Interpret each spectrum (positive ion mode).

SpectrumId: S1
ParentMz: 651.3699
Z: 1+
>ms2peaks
picco 130.0491: 0.032
picco 147.0782: 0.177 C8H9N3+•
picco 184.1073: 0.014
picco 212.1028: 0.074 C9H14N3O3+
picco 227.1038: 0.067 C11H11N6+
picco 229.1534: 0.136 C11H21N2O3+
picco 230.1537: 0.014
picco 244.1290: 1.000 C10H18N3O4+
picco 245.1312: 0.120
picco 246.1354: 0.015
picco 309.1365: 0.022
picco 309.1799: 0.232
picco 310.1851: 0.038
picco 440.2511: 0.022
Ion formula C31H51N6O9+; adduct and structure open. Retention 6.9 min.

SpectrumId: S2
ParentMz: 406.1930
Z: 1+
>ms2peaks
picco 138.0549: 0.029
picco 165.0697: 0.012
picco 167.0848: 0.011
picco 195.0746: 0.024
picco 210.0450: 0.010
picco 210.0720: 0.030
picco 237.1190: 0.066 C10H18N2NaO3+ loss of C8H11NO3
picco 238.1185: 0.012
picco 306.1398: 0.020
picco 307.1251: 1.000 C13H20N2NaO5+ loss of C5H9NO
picco 308.1298: 0.163
picco 309.1300: 0.023
picco 406.1942: 0.454 C18H29N3NaO6+ (precursor)
Ion C18H29N3NaO6+, likely [M+Na]+ of C18H29N3O6; structure open. Retention 6.4 min.

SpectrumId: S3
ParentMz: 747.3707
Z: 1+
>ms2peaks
picco 116.0725: 0.043
picco 136.0775: 0.030
picco 229.1560: 0.030
picco 233.1281: 1.000 C13H17N2O2+
picco 234.1318: 0.149
picco 261.1227: 0.443 C14H17N2O3+
picco 262.1266: 0.054
picco 279.1333: 0.082
picco 344.1911: 0.034
picco 372.1911: 0.094 C20H26N3O4+
picco 376.1860: 0.206 C19H26N3O5+
picco 377.1890: 0.048
picco 469.2417: 0.087
picco 470.2478: 0.029
Ion C39H51N6O9+, likely [M+H]+ of C39H50N6O9; structure open. Retention 5.9 min.

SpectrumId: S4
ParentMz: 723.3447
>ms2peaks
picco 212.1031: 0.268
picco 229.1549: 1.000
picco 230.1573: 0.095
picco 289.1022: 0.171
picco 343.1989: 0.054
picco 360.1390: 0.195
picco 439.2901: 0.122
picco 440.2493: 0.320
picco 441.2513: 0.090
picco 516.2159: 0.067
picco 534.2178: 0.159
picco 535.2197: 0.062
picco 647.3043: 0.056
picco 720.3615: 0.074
Not annotated. Retention 5.9 min.

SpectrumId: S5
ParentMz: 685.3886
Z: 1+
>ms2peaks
picco 116.0727: 0.029
picco 155.0797: 0.035 C5H9N5O+•
picco 171.0752: 0.044 C7H11N2O3+
picco 229.1563: 0.089 C14H22NaO+
picco 230.1162: 0.042 C14H16NO2+
picco 244.1237: 0.034 C5H18N5O6+
picco 364.2169: 0.025
picco 459.2228: 0.099
picco 526.2992: 0.057
picco 572.3047: 0.338
picco 573.3054: 0.123
picco 574.3153: 0.029
picco 622.0301: 0.176
picco 685.3887: 1.000 C33H54N6NaO8+ (precursor)
Ion C33H54N6NaO8+, likely [M+Na]+ of C33H54N6O8; structure open. This ion alone may not settle the call. Retention 6.1 min.

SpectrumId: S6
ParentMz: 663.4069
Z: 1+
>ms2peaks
picco 181.0976: 0.095 C9H13N2O2+
picco 183.1495: 1.000 C10H19N2O+
picco 184.1544: 0.092
picco 209.0905: 0.041 C10H13N2O3+
picco 211.1456: 0.353
picco 229.1595: 0.047
picco 296.2339: 0.124
picco 324.2280: 0.041 C17H30N3O3+
picco 342.2375: 0.302 C17H32N3O4+
picco 343.2358: 0.053 C21H31N2O2+
picco 391.2336: 0.130
picco 419.2250: 0.090
picco 504.3208: 0.117 C31H42N3O3+ loss of C2H13N3O5
picco 532.3167: 0.060 C32H42N3O4+ loss of CH13N3O4
Ion C33H55N6O8+, likely [M+H]+ of C33H54N6O8; structure open. Retention 6.1 min.

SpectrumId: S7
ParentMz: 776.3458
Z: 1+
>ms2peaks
picco 136.0776: 0.212
picco 159.0773: 0.198
picco 160.0818: 0.058
picco 197.1281: 0.087 C10H17N2O2+
picco 203.1027: 1.000
picco 204.1040: 0.094
picco 225.1225: 0.167 C11H17N2O3+
picco 340.1497: 0.130
picco 365.1805: 0.058
picco 366.1653: 0.177
picco 383.1891: 0.200
picco 411.1869: 0.663
picco 412.1899: 0.200
picco 574.2460: 0.082
Ion C35H50N7O13+, likely [M+H]+ of C35H49N7O13; structure open. Likely class: Polypeptides. Retention 7.0 min.
Structure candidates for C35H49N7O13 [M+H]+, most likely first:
CC(C)CC(NC(=O)C1CCC(=O)N1)C(=O)NC(CC(=O)O)C(=O)NC(C)C(=O)NC(Cc1ccc(O)cc1)C(=O)N1CCCC1C(=O)NC(CO)C(=O)O (in silico), p=10%
something else, p=90%

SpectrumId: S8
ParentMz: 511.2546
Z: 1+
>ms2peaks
picco 130.0675: 0.121
picco 131.0712: 0.020
picco 155.0815: 0.020
picco 167.0801: 0.019
picco 195.0742: 0.031
picco 227.1185: 1.000 C14H15N2O+
picco 228.1197: 0.150
picco 229.1546: 0.084 C11H21N2O3+
picco 245.1145: 0.025
picco 255.1127: 0.735 C15H15N2O2+
picco 256.1183: 0.084
picco 272.1188: 0.015
picco 283.1073: 0.188 C16H15N2O3+
picco 284.1126: 0.026
Ion C27H35N4O6+, likely [M+H]+ of C27H34N4O6; structure open. Retention 6.5 min.

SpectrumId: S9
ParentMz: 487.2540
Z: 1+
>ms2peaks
picco 116.0718: 0.079
picco 120.0814: 0.171 C8H10N+
picco 121.0859: 0.023
picco 183.1489: 0.044 C10H19N2O+
picco 186.0922: 0.043
picco 187.0863: 0.017
picco 203.1195: 0.018
picco 213.0520: 0.036
picco 229.1546: 1.000 C11H21N2O3+
picco 230.1588: 0.114
picco 231.1130: 0.223 C13H15N2O2+
picco 232.1160: 0.039
picco 245.1103: 0.020
picco 444.3553: 0.019
Ion formula C25H35N4O6+; adduct and structure open. Retention 5.9 min.

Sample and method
Organism: Staphylococcus aureus
Instrument: maXis
Preparation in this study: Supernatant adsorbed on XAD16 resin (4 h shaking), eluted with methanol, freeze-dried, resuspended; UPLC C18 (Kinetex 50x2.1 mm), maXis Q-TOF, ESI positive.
Strain: JE2
Treatment: monoculture
Setting: anaerobic culture
Method: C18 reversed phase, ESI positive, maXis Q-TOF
Material: culture supernatant XAD16 extract
Medium: BHI liquid medium
Study: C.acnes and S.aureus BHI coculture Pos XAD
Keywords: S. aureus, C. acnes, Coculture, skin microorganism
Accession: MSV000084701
